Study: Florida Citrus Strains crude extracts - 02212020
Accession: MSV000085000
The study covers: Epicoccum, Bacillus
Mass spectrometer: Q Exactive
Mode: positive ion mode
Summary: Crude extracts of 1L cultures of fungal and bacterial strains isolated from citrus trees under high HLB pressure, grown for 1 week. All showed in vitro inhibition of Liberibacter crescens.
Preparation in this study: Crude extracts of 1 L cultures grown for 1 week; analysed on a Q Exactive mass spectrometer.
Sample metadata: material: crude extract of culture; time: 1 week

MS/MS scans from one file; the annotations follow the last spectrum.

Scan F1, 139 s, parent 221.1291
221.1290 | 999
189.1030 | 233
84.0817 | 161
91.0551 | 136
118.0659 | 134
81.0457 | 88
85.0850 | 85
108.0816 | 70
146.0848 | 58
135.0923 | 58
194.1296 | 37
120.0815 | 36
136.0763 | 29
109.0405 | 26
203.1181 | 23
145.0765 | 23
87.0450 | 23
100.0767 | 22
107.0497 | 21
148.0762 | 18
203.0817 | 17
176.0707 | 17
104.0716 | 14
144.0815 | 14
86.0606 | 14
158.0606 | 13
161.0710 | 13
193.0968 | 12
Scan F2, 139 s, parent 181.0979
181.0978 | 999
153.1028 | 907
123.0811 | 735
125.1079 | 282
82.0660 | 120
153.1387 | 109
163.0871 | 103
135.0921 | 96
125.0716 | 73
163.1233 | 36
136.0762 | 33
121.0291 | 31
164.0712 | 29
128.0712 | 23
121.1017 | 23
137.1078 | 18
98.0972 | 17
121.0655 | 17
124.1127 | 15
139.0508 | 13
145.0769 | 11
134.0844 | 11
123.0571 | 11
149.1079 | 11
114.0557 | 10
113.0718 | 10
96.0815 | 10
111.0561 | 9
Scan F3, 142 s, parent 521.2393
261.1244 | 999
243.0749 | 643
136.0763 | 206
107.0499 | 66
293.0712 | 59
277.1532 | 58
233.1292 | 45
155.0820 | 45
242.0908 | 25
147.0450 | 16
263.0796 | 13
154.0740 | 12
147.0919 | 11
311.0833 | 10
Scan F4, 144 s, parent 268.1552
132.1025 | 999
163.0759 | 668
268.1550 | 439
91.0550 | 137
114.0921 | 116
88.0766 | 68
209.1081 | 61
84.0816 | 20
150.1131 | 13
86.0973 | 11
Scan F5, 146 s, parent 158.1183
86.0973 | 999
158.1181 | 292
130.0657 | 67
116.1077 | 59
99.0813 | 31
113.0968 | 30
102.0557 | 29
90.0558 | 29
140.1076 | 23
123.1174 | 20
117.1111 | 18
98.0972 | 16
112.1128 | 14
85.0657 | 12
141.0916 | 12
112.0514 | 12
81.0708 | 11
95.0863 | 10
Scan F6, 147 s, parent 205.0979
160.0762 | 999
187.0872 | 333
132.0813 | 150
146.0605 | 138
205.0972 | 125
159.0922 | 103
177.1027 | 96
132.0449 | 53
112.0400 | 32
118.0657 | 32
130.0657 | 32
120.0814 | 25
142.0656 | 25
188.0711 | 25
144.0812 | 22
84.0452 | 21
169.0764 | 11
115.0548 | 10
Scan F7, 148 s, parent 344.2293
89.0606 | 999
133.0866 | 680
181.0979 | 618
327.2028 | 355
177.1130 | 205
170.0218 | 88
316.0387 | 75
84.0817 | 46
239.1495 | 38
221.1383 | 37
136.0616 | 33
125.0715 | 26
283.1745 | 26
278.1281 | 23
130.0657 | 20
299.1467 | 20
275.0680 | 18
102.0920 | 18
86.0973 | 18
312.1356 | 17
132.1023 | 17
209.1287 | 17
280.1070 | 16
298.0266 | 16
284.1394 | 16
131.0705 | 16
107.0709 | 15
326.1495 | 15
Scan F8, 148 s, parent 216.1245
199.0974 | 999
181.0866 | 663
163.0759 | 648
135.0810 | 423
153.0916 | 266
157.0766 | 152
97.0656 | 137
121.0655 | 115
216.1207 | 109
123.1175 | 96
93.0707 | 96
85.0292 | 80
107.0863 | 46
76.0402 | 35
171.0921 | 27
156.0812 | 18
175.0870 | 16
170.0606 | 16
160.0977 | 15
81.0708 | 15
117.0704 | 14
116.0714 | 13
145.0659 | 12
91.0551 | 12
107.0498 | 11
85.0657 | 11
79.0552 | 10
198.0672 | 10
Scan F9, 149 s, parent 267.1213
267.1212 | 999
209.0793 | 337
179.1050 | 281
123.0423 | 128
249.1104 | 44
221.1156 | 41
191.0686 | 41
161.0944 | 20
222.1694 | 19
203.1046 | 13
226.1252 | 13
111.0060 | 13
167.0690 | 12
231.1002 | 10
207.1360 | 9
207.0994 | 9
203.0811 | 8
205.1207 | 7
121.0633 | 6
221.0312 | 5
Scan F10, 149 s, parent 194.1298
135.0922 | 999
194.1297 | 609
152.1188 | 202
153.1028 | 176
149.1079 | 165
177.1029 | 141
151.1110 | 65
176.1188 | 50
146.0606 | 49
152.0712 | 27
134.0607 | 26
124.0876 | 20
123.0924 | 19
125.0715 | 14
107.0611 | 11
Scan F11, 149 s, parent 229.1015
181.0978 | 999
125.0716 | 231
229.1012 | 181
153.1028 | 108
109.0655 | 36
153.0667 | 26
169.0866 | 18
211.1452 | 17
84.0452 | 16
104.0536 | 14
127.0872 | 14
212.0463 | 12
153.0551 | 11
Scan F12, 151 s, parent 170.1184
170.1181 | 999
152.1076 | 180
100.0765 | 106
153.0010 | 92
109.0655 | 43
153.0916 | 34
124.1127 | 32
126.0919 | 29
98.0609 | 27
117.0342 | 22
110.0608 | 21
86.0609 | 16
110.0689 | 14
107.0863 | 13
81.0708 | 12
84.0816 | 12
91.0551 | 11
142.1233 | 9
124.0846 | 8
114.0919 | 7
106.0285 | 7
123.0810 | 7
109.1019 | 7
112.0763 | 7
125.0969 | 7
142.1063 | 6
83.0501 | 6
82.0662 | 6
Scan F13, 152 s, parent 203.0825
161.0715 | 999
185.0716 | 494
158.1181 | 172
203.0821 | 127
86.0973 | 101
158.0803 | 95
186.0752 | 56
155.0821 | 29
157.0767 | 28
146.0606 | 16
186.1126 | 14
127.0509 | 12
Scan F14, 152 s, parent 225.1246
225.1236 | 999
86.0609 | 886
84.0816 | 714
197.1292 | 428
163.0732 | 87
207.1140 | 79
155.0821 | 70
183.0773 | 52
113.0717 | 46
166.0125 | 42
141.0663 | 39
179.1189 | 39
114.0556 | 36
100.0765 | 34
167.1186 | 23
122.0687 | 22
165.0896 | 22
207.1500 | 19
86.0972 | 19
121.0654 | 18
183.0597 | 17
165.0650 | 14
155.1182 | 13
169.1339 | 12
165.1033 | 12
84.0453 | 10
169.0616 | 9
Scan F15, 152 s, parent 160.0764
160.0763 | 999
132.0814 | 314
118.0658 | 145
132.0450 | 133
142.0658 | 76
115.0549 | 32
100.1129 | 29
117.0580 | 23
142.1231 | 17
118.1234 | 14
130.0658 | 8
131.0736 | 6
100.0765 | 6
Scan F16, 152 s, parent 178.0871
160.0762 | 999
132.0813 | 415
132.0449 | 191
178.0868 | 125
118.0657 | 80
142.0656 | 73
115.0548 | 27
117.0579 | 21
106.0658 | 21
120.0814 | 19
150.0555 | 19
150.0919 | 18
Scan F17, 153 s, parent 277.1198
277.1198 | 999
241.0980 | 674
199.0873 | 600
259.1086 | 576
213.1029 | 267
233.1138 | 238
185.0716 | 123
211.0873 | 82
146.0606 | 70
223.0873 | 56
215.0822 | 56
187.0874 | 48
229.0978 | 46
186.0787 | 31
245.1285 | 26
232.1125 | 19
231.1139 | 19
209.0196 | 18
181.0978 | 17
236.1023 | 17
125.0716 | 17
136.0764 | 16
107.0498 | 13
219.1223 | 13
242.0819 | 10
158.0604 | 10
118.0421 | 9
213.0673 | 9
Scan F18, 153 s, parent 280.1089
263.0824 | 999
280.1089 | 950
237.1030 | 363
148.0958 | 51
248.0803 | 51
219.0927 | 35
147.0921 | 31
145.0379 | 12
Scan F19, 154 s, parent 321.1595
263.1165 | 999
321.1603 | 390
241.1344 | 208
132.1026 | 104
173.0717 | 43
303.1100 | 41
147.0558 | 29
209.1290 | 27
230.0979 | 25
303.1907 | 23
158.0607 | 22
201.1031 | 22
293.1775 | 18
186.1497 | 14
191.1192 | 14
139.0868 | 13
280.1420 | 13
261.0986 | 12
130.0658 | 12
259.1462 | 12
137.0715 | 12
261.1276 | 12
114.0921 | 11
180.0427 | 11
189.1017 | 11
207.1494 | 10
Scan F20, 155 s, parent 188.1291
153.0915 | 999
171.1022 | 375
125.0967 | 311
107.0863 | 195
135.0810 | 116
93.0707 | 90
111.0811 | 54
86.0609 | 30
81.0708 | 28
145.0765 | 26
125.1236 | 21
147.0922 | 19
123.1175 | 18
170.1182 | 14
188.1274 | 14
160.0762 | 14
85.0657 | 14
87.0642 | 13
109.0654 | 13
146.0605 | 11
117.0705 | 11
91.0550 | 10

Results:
F1 (221.1291): Best ion formula, uncertain: C12H17N2O2+.
Annotated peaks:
- 221.1290 C12H17N2O2+ precursor
- 203.1181 C12H15N2O+ (H2O lost)
- 189.1030 C11H13N2O+ (CH4O lost)
- 176.0707 C10H10NO2+ (C2H7N lost)
- 161.0710 C9H9N2O+ (C3H8O lost)
- 158.0606 C10H8NO+ (C2H9NO lost)
- 148.0762 C9H10NO+ (C3H7NO lost)
- 146.0848 C9H10N2+•
- 145.0765 C9H9N2+ (C3H8O2 lost)
- 144.0815 C10H10N+ (C2H7NO2 lost)
- 136.0763 C8H10NO+ (C4H7NO lost)
- 135.0923 C8H11N2+ (C4H6O2 lost)
- 120.0815 C8H10N+ (C4H7NO2 lost)
- 118.0659 C8H8N+ (C4H9NO2 lost)
- 109.0405 C5H5N2O+ (C7H12O lost)
- 108.0816 C7H10N+ (C5H7NO2 lost)
- 107.0497 C7H7O+ (C5H10N2O lost)
- 104.0716 C4H10NO2+ (C8H7N lost)
- 100.0767 C5H10NO+ (C7H7NO lost)
- 91.0551 C7H7+ (C5H10N2O2 lost)
- 87.0450 C4H7O2+ (C8H10N2 lost)
- 86.0606 C4H8NO+ (C8H9NO lost)
- 84.0817 C5H10N+ (C7H7NO2 lost)
- 81.0457 C4H5N2+ (C8H12O2 lost)
F2 (181.0979): The ion is C9H13N2O2+. (p = 0.97).
Annotated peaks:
- 181.0978 C9H13N2O2+ precursor
- 163.0871 C9H11N2O+ (H2O lost)
- 153.1028 C8H13N2O+ (CO lost)
- 135.0921 C8H11N2+ (CH2O2 lost)
- 125.1079 C7H13N2+ (C2O2 lost)
- 125.0716 C6H9N2O+ (C3H4O lost)
- 123.0811 C8H11O+ (CH2N2O lost)
- 82.0660 C5H8N+ (C4H5NO2 lost)
F3 (521.2393): The ion is C28H33N4O6+. Class: Carboxylic acids and derivatives. (p = 1.00).
Annotated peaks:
- 261.1244 C14H17N2O3+
- 243.0749 C10H13NO6+•
- 233.1292 C13H17N2O2+
- 155.0820 C7H11N2O2+
- 136.0763 C8H10NO+
- 107.0499 C7H7O+
F4 (268.1552): The ion is C14H22NO4+. (p = 1.00).
Annotated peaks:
- 268.1550 C14H22NO4+ precursor
- 163.0759 C10H11O2+ (C4H11NO2 lost)
- 132.1025 C6H14NO2+ (C8H8O2 lost)
- 114.0921 C6H12NO+ (C8H10O3 lost)
- 91.0550 C7H7+ (C7H15NO4 lost)
- 88.0766 C4H10NO+ (C10H12O3 lost)
F5 (158.1183): The ion is C8H16NO2+.
Annotated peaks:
- 158.1181 C8H16NO2+ precursor
- 116.1077 C6H14NO+ (C2H2O lost)
- 86.0973 C5H12N+ (C3H4O2 lost)
F6 (205.0979): C11H13N2O2+; most likely C11H12N2O2 as [M+H]+. No structure assigned. Class: Indoles and derivatives. (p = 0.95).
Annotated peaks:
- 205.0972 C11H13N2O2+ precursor
- 187.0872 C11H11N2O+ (H2O lost)
- 177.1027 C10H13N2O+ (CO lost)
- 160.0762 C10H10NO+ (CH3NO lost)
- 159.0922 C10H11N2+ (CH2O2 lost)
- 146.0605 C9H8NO+ (C2H5NO lost)
- 132.0813 C9H10N+ (C2H3NO2 lost)
- 132.0449 C8H6NO+ (C3H7NO lost)
F7 (344.2293): C14H30O8, seen as [M+NH4]+; assigned to heptaethylene glycol, OCCOCCOCCOCCOCCOCCOCCO. Class: Organooxygen compounds.
Chance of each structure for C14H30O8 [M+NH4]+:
- 0.92 heptaethylene glycol, OCCOCCOCCOCCOCCOCCOCCO
- 0.08 not listed
Annotated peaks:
- 327.2028 C14H31O8+ (NH3 lost)
- 177.1130 C8H17O4+ (C6H17NO4 lost)
- 133.0866 C6H13O3+
- 89.0606 C4H9O2+
F8 (216.1245): C10H18NO4+; most likely C10H14O4 as [M+NH4]+. No structure assigned.
Chance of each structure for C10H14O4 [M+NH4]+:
- 0.18 5-[2-(5-oxooxolan-2-yl)ethyl]oxolan-2-one, O=C1CCC(CCC2CCC(=O)O2)O1
- 0.05 O=C(O)CCC1CCC2OC(=O)CC12
- 0.04 7-(5-oxooxolan-2-yl)oxepan-2-one, O=C1CCCCC(C2CCC(=O)O2)O1
- 0.03 2-[6-(carboxymethyl)cyclohex-3-en-1-yl]acetic acid, O=C(O)CC1CC=CCC1CC(=O)O
- 0.70 not listed
Annotated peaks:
- 199.0974 C10H15O4+ (NH3 lost)
- 181.0866 C10H13O3+ (H2O + NH3 lost)
- 163.0759 C10H11O2+ (2 H2O + NH3 lost)
- 153.0916 C9H13O2+ (CH5NO2 lost)
- 135.0810 C9H11O+ (CH7NO3 lost)
- 123.1175 C9H15+ (CH3NO4 lost)
- 121.0655 C8H9O+ (C2H9NO3 lost)
- 107.0863 C8H11+ (C2H7NO4 lost)
- 97.0656 C6H9O+ (C4H9NO3 lost)
- 93.0707 C7H9+ (C3H9NO4 lost)
- 85.0292 C4H5O2+ (C6H13NO2 lost)
F9 (267.1213): C12H20NaO5+; most likely C12H20O5 as [M+Na]+. No structure assigned.
Annotated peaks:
- 267.1212 C12H20NaO5+ precursor
- 249.1104 C12H18NaO4+ (H2O lost)
- 221.1156 C11H18NaO3+ (CH2O2 lost)
- 209.0793 C9H14NaO4+ (C3H6O lost)
- 191.0686 C9H12NaO3+ (C3H8O2 lost)
- 179.1050 C9H16NaO2+ (C3H4O3 lost)
- 161.0944 C9H14NaO+ (C3H6O4 lost)
- 123.0423 C5H8NaO2+ (C7H12O3 lost)
F10 (194.1298): The ion is C10H16N3O+.
Annotated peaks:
- 194.1297 C10H16N3O+ precursor
- 177.1029 C10H13N2O+ (NH3 lost)
- 176.1188 C10H14N3+ (H2O lost)
- 153.1028 C8H13N2O+ (C2H3N lost)
- 152.1188 C8H14N3+ (C2H2O lost)
- 149.1079 C9H13N2+ (CH3NO lost)
- 135.0922 C8H11N2+ (C2H5NO lost)
F11 (229.1015): The ion is C10H17N2O2S+. (p = 1.00).
Annotated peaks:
- 229.1012 C10H17N2O2S+ precursor
- 181.0978 C9H13N2O2+ (CH4S lost)
- 153.1028 C8H13N2O+ (C2H4OS lost)
- 125.0716 C6H9N2O+ (C4H8OS lost)
F12 (170.1184): The ion is C9H16NO2+.
Annotated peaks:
- 170.1181 C9H16NO2+ precursor
- 153.0916 C9H13O2+ (NH3 lost)
- 152.1076 C9H14NO+ (H2O lost)
- 142.1233 C8H16NO+ (CO lost)
- 126.0919 C7H12NO+ (C2H4O lost)
- 124.1127 C8H14N+ (CH2O2 lost)
- 114.0919 C6H12NO+ (C3H4O lost)
- 110.0608 C6H8NO+ (C3H8O lost)
- 109.0655 C7H9O+ (C2H7NO lost)
- 107.0863 C8H11+ (CH5NO2 lost)
- 100.0765 C5H10NO+ (C4H6O lost)
- 98.0609 C5H8NO+ (C4H8O lost)
- 91.0551 C7H7+ (C2H9NO2 lost)
- 86.0609 C4H8NO+ (C5H8O lost)
- 84.0816 C5H10N+ (C4H6O2 lost)
- 81.0708 C6H9+ (C3H7NO2 lost)
F13 (203.0825): C11H11N2O2+; most likely C11H10N2O2 as [M+H]+. No structure assigned. (p = 0.96).
Chance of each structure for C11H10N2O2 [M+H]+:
- 0.13 N-(4-oxo-1H-quinolin-3-yl)acetamide, CC(=O)Nc1c[nH]c2ccccc2c1=O
- 0.87 not listed
Annotated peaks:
- 203.0821 C11H11N2O2+ precursor
- 185.0716 C11H9N2O+ (H2O lost)
- 161.0715 C9H9N2O+ (C2H2O lost)
F14 (225.1246): C11H17N2O3+; most likely C11H16N2O3 as [M+H]+. No structure assigned. Class: Carboxylic acids and derivatives.
Annotated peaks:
- 225.1236 C11H17N2O3+ precursor
- 207.1140 C11H15N2O2+ (H2O lost)
- 197.1292 C10H17N2O2+ (CO lost)
- 183.0773 C8H11N2O3+ (C3H6 lost)
- 179.1189 C10H15N2O+ (CH2O2 lost)
- 155.0821 C7H11N2O2+ (C4H6O lost)
- 141.0663 C6H9N2O2+ (C5H8O lost)
- 114.0556 C5H8NO2+ (C6H9NO lost)
- 113.0717 C5H9N2O+ (C6H8O2 lost)
- 86.0609 C4H8NO+ (C7H9NO2 lost)
- 84.0816 C5H10N+ (C6H7NO3 lost)
F15 (160.0764): The ion is C10H10NO+.
Annotated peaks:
- 160.0763 C10H10NO+ precursor
- 142.0658 C10H8N+ (H2O lost)
- 132.0814 C9H10N+ (CO lost)
- 132.0450 C8H6NO+ (C2H4 lost)
- 118.0658 C8H8N+ (C2H2O lost)
- 115.0549 C9H7+ (CH3NO lost)
F16 (178.0871): C10H12NO2+; most likely C10H11NO2 as [M+H]+. No structure assigned.
Chance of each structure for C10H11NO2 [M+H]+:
- 0.06 3-(2-hydroxyethyl)-1,3-dihydroindol-2-one, O=C1Nc2ccccc2C1CCO
- 0.06 3-hydroxy-1,3,4,5-tetrahydro-1-benzazepin-2-one, O=C1Nc2ccccc2CCC1O
- 0.04 3a-Hydroxyfuroindoline, OC12CCOC1Nc1ccccc12
- 0.03 CC1c2ccccc2NC(=O)C1O (in silico)
- 0.81 not listed
Annotated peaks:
- 178.0868 C10H12NO2+ precursor
- 160.0762 C10H10NO+ (H2O lost)
- 142.0656 C10H8N+ (2 H2O lost)
- 132.0813 C9H10N+ (CH2O2 lost)
- 132.0449 C8H6NO+ (C2H6O lost)
- 118.0657 C8H8N+ (C2H4O2 lost)
F17 (277.1198): C14H17N2O4+; most likely C14H16N2O4 as [M+H]+. No structure assigned.
Annotated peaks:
- 277.1198 C14H17N2O4+ precursor
- 259.1086 C14H15N2O3+ (H2O lost)
- 241.0980 C14H13N2O2+ (2 H2O lost)
- 229.0978 C13H13N2O2+ (CH4O2 lost)
- 223.0873 C14H11N2O+ (3 H2O lost)
- 215.0822 C12H11N2O2+ (C2H6O2 lost)
- 213.1029 C13H13N2O+ (CH2O2 + H2O lost)
- 211.0873 C13H11N2O+ (CH6O3 lost)
- 199.0873 C12H11N2O+ (C2H6O3 lost)
- 187.0874 C11H11N2O+ (C3H6O3 lost)
- 185.0716 C11H9N2O+ (C3H8O3 lost)
- 146.0606 C9H8NO+ (C5H9NO3 lost)
F18 (280.1089): C16H14N3O2+; most likely C16H13N3O2 as [M+H]+. No structure assigned.
Chance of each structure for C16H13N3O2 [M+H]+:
- 0.16 4-(3-methyl-4-oxophthalazin-1-yl)benzamide, Cn1nc(-c2ccc(C(N)=O)cc2)c2ccccc2c1=O
- 0.06 4-[(2-hydroxy-1H-indol-3-yl)methylideneamino]benzamide, NC(=O)c1ccc(N=Cc2c(O)[nH]c3ccccc23)cc1
- 0.78 not listed
Annotated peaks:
- 280.1089 C16H14N3O2+ precursor
- 263.0824 C16H11N2O2+ (NH3 lost)
- 237.1030 C15H13N2O+ (HNCO lost)
F19 (321.1595): Unknown.
F20 (188.1291): C9H18NO3+; most likely C9H14O3 as [M+NH4]+. No structure assigned.
Chance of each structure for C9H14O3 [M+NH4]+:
- 0.22 5-(4-oxopentyl)oxolan-2-one, CC(=O)CCCC1CCC(=O)O1
- 0.04 6-(3-oxobutyl)oxan-2-one, CC(=O)CCC1CCCC(=O)O1
- 0.74 not listed
Annotated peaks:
- 188.1274 C9H18NO3+ precursor
- 171.1022 C9H15O3+ (NH3 lost)
- 153.0915 C9H13O2+ (H2O + NH3 lost)
- 135.0810 C9H11O+ (2 H2O + NH3 lost)
- 125.0967 C8H13O+ (CH5NO2 lost)
- 111.0811 C7H11O+ (C2H7NO2 lost)
- 107.0863 C8H11+ (CH7NO3 lost)
- 93.0707 C7H9+ (C2H9NO3 lost)
